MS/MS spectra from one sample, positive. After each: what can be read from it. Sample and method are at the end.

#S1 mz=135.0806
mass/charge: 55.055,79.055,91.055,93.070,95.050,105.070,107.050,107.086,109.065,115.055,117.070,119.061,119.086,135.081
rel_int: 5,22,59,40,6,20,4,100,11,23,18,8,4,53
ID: Ion formula C9H11O+; adduct and structure open. Estimated probability 1.00. CE 27.5.
Assigned peaks: m/z 55.055 C4H7+ (C5H4O lost) | m/z 79.055 C6H7+ (C3H4O lost) | m/z 91.055 C7H7+ (C2H4O lost) | m/z 93.070 C7H9+ (C2H2O lost) | m/z 95.050 C6H7O+ (C3H4 lost) | m/z 105.070 C8H9+ (CH2O lost) | m/z 107.050 C7H7O+ (C2H4 lost) | m/z 107.086 C8H11+ (CO lost) | m/z 109.065 C7H9O+ (C2H2 lost) | m/z 117.070 C9H9+ (H2O lost) | m/z 135.081 precursor

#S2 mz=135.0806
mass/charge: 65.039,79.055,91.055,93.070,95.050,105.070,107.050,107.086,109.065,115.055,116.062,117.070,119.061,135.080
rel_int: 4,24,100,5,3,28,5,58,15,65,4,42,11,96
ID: Ion formula C9H11O+; adduct and structure open. Estimated probability 1.00. CE 27.5.
Assigned peaks: m/z 65.039 C5H5+ (C4H6O lost) | m/z 79.055 C6H7+ (C3H4O lost) | m/z 91.055 C7H7+ (C2H4O lost) | m/z 93.070 C7H9+ (C2H2O lost) | m/z 105.070 C8H9+ (CH2O lost) | m/z 107.050 C7H7O+ (C2H4 lost) | m/z 107.086 C8H11+ (CO lost) | m/z 109.065 C7H9O+ (C2H2 lost) | m/z 117.070 C9H9+ (H2O lost) | m/z 135.080 precursor

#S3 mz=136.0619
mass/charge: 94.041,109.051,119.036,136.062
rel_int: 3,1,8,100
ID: Ion formula C5H6N5+; adduct and structure open. Estimated probability 1.00. CE 27.5.
Assigned peaks: m/z 94.041 C4H4N3+ (CH2N2 lost) | m/z 109.051 C4H5N4+ (HCN lost) | m/z 119.036 C5H3N4+ (NH3 lost) | m/z 136.062 precursor

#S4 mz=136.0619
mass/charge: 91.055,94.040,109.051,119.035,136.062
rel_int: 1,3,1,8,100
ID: Ion formula C5H6N5+; adduct and structure open. Likely class: Imidazopyrimidines. Estimated probability 1.00. CE 27.5.
Assigned peaks: m/z 94.040 C4H4N3+ (CH2N2 lost) | m/z 109.051 C4H5N4+ (HCN lost) | m/z 119.035 C5H3N4+ (NH3 lost) | m/z 136.062 precursor

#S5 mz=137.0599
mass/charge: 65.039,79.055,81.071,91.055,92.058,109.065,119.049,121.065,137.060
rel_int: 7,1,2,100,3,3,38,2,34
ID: Ion C8H9O2+, likely [M+H]+ of C8H8O2; structure open. Estimated probability 0.82. CE 27.5.
Assigned peaks: m/z 65.039 C5H5+ (C3H4O2 lost) | m/z 91.055 C7H7+ (CH2O2 lost) | m/z 119.049 C8H7O+ (H2O lost) | m/z 137.060 precursor
Ranked candidates for C8H8O2 [M+H]+: 16% 3,4-Dihydroxystyrene, C=Cc1ccc(O)c(O)c1 | 4% 2-hydroxy-3-methylcyclohepta-2,4,6-trien-1-one, Cc1ccccc(=O)c1O | 3% 2'-Hydroxyacetophenone, CC(=O)c1ccccc1O | 3% Phenylacetic acid, O=C(O)Cc1ccccc1 | 74% not listed

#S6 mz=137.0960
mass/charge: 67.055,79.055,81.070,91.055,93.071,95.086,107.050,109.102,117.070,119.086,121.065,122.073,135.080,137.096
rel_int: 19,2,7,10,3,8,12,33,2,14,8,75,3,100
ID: Ion formula C9H13O+; adduct and structure open. Estimated probability 1.00. CE 27.5.
Assigned peaks: m/z 67.055 C5H7+ (C4H6O lost) | m/z 81.070 C6H9+ (C3H4O lost) | m/z 91.055 C7H7+ (C2H6O lost) | m/z 93.071 C7H9+ (C2H4O lost) | m/z 95.086 C7H11+ (C2H2O lost) | m/z 107.050 C7H7O+ (C2H6 lost) | m/z 109.102 C8H13+ (CO lost) | m/z 119.086 C9H11+ (H2O lost) | m/z 121.065 C8H9O+ (CH4 lost) | m/z 122.073 C8H10O+• | m/z 137.096 precursor

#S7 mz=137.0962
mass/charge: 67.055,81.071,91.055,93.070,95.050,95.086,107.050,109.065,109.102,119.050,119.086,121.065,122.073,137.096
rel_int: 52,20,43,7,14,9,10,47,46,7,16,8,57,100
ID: Ion C9H13O+, likely [M+H]+ of C9H12O; structure open. Estimated probability 0.93. CE 27.5.
Assigned peaks: m/z 67.055 C5H7+ (C4H6O lost) | m/z 81.071 C6H9+ (C3H4O lost) | m/z 91.055 C7H7+ (C2H6O lost) | m/z 93.070 C7H9+ (C2H4O lost) | m/z 95.050 C6H7O+ (C3H6 lost) | m/z 95.086 C7H11+ (C2H2O lost) | m/z 107.050 C7H7O+ (C2H6 lost) | m/z 109.065 C7H9O+ (C2H4 lost) | m/z 109.102 C8H13+ (CO lost) | m/z 119.086 C9H11+ (H2O lost) | m/z 121.065 C8H9O+ (CH4 lost) | m/z 122.073 C8H10O+• | m/z 137.096 precursor
Ranked candidates for C9H12O [M+H]+: 40% Mesitol, Cc1cc(C)c(O)c(C)c1 | 20% 2,4,4-trimethylcyclohexa-2,5-dien-1-one, CC1=CC(C)(C)C=CC1=O | 6% 2,3,6-Trimethylphenol, Cc1ccc(C)c(O)c1C | 5% 3,4,5-trimethylphenol, Cc1cc(O)cc(C)c1C | 4% 2,3,5-trimethylphenol, Cc1cc(C)c(C)c(O)c1 | 25% not listed

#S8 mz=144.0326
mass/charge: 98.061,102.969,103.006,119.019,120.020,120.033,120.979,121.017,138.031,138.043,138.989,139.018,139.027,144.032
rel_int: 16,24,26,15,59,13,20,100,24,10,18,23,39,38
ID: No annotation. CE 27.5.

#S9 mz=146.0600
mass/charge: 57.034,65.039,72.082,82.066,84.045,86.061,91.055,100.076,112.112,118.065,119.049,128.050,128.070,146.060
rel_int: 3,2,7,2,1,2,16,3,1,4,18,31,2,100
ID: Ion formula C9H8NO+; adduct and structure open. Estimated probability 1.00. CE 27.5.
Assigned peaks: m/z 57.034 C3H5O+ (C6H3N lost) | m/z 65.039 C5H5+ (C4H3NO lost) | m/z 91.055 C7H7+ (C2HNO lost) | m/z 118.065 C8H8N+ (CO lost) | m/z 119.049 C8H7O+ (HCN lost) | m/z 128.050 C9H6N+ (H2O lost) | m/z 146.060 precursor

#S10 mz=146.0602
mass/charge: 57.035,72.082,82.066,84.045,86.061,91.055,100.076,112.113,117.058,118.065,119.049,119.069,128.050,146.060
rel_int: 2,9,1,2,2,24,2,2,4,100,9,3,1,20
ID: Ion formula C9H8NO+; adduct and structure open. Estimated probability 1.00. CE 27.5.
Assigned peaks: m/z 91.055 C7H7+ (C2HNO lost) | m/z 118.065 C8H8N+ (CO lost) | m/z 119.049 C8H7O+ (HCN lost) | m/z 146.060 precursor

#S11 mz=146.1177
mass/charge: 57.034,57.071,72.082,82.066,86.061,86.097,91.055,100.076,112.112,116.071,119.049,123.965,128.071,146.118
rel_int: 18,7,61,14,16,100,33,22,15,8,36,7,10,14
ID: Ion formula C7H16NO2+; adduct and structure open. Estimated probability 0.99. CE 27.5.
Assigned peaks: m/z 57.034 C3H5O+ (C4H11NO lost) | m/z 57.071 C4H9+ (C3H7NO2 lost) | m/z 72.082 C4H10N+ (C3H6O2 lost) | m/z 82.066 C5H8N+ (C2H8O2 lost) | m/z 86.061 C4H8NO+ (C3H8O lost) | m/z 86.097 C5H12N+ (C2H4O2 lost) | m/z 100.076 C5H10NO+ (C2H6O lost) | m/z 116.071 C5H10NO2+ (C2H6 lost) | m/z 146.118 precursor

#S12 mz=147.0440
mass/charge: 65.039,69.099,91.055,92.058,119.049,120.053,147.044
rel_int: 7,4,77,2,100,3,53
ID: Ion formula C9H7O2+; adduct and structure open. Estimated probability 1.00. CE 27.5.
Assigned peaks: m/z 65.039 C5H5+ (C4H2O2 lost) | m/z 91.055 C7H7+ (C2O2 lost) | m/z 119.049 C8H7O+ (CO lost) | m/z 147.044 precursor

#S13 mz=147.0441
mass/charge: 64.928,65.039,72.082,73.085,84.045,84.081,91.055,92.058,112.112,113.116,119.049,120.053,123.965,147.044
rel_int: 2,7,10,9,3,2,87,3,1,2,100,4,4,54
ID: Ion formula C9H7O2+; adduct and structure open. Estimated probability 1.00. CE 27.5.
Assigned peaks: m/z 65.039 C5H5+ (C4H2O2 lost) | m/z 91.055 C7H7+ (C2O2 lost) | m/z 119.049 C8H7O+ (CO lost) | m/z 147.044 precursor

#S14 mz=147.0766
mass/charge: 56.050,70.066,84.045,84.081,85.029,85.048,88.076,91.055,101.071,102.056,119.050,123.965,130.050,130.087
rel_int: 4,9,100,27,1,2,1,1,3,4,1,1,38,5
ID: Glutamine, C5H10N2O3, [M+H]+, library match (level 2). SMILES N=C(O)CCC(N)C(=O)O. (Organic acids and derivatives > Carboxylic acids and derivatives). CE 27.5.
Assigned peaks: m/z 56.050 C3H6N+ (C2H5NO3 lost) | m/z 84.045 C4H6NO+ (CH5NO2 lost) | m/z 85.029 C4H5O2+ (CH6N2O lost) | m/z 101.071 C4H9N2O+ (CH2O2 lost) | m/z 102.056 C4H8NO2+ (CH3NO lost) | m/z 130.050 C5H8NO3+ (NH3 lost)

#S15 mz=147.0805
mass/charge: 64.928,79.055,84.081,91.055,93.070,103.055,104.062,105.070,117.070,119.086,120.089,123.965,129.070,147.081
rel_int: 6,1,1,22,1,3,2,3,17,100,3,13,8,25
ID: Ion formula C10H11O+; adduct and structure open. Likely class: Benzene and substituted derivatives. Estimated probability 1.00. CE 27.5.
Assigned peaks: m/z 91.055 C7H7+ (C3H4O lost) | m/z 117.070 C9H9+ (CH2O lost) | m/z 119.086 C9H11+ (CO lost) | m/z 129.070 C10H9+ (H2O lost) | m/z 147.081 precursor

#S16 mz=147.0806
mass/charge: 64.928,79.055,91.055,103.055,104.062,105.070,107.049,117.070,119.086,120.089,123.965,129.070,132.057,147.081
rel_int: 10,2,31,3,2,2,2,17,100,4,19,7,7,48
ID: Ion formula C10H11O+; adduct and structure open. Likely class: Benzene and substituted derivatives. Estimated probability 1.00. CE 27.5.
Assigned peaks: m/z 91.055 C7H7+ (C3H4O lost) | m/z 117.070 C9H9+ (CH2O lost) | m/z 119.086 C9H11+ (CO lost) | m/z 129.070 C10H9+ (H2O lost) | m/z 147.081 precursor

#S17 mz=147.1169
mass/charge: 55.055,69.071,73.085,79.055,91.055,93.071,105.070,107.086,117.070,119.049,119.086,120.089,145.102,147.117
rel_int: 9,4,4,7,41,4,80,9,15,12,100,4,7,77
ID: Ion formula C11H15+; adduct and structure open. Estimated probability 1.00. CE 27.5.
Assigned peaks: m/z 55.055 C4H7+ (C7H8 lost) | m/z 79.055 C6H7+ (C5H8 lost) | m/z 91.055 C7H7+ (C4H8 lost) | m/z 105.070 C8H9+ (C3H6 lost) | m/z 107.086 C8H11+ (C3H4 lost) | m/z 117.070 C9H9+ (C2H6 lost) | m/z 119.086 C9H11+ (C2H4 lost) | m/z 147.117 precursor

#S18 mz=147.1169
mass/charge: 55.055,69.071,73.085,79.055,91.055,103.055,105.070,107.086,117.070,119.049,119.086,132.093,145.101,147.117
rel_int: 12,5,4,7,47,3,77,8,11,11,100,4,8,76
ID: Ion formula C11H15+; adduct and structure open. Estimated probability 1.00. CE 27.5.
Assigned peaks: m/z 55.055 C4H7+ (C7H8 lost) | m/z 69.071 C5H9+ (C6H6 lost) | m/z 79.055 C6H7+ (C5H8 lost) | m/z 91.055 C7H7+ (C4H8 lost) | m/z 105.070 C8H9+ (C3H6 lost) | m/z 107.086 C8H11+ (C3H4 lost) | m/z 117.070 C9H9+ (C2H6 lost) | m/z 119.086 C9H11+ (C2H4 lost) | m/z 147.117 precursor

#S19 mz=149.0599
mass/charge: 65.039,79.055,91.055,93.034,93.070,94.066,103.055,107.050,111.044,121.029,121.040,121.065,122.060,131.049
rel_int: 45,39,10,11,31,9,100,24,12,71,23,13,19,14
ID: Ion formula C9H9O2+; adduct and structure open. Estimated probability 1.00. CE 27.5.
Assigned peaks: m/z 65.039 C5H5+ (C4H4O2 lost) | m/z 79.055 C6H7+ (C3H2O2 lost) | m/z 91.055 C7H7+ (C2H2O2 lost) | m/z 93.034 C6H5O+ (C3H4O lost) | m/z 93.070 C7H9+ (C2O2 lost) | m/z 103.055 C8H7+ (CH2O2 lost) | m/z 107.050 C7H7O+ (C2H2O lost) | m/z 111.044 C6H7O2+ (C3H2 lost) | m/z 121.029 C7H5O2+ (C2H4 lost) | m/z 121.065 C8H9O+ (CO lost) | m/z 131.049 C9H7O+ (H2O lost)

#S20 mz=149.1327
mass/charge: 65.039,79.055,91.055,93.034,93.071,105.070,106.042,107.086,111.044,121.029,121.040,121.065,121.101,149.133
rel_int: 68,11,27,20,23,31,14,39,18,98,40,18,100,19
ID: Ion formula C11H17+; adduct and structure open. Estimated probability 1.00. CE 27.5.
Assigned peaks: m/z 65.039 C5H5+ (C6H12 lost) | m/z 79.055 C6H7+ (C5H10 lost) | m/z 91.055 C7H7+ (C4H10 lost) | m/z 93.071 C7H9+ (C4H8 lost) | m/z 105.070 C8H9+ (C3H8 lost) | m/z 107.086 C8H11+ (C3H6 lost) | m/z 121.101 C9H13+ (C2H4 lost) | m/z 149.133 precursor

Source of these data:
Species named by the depositors: Sagittaria trifolia
MS platform: Q Exactive
Project: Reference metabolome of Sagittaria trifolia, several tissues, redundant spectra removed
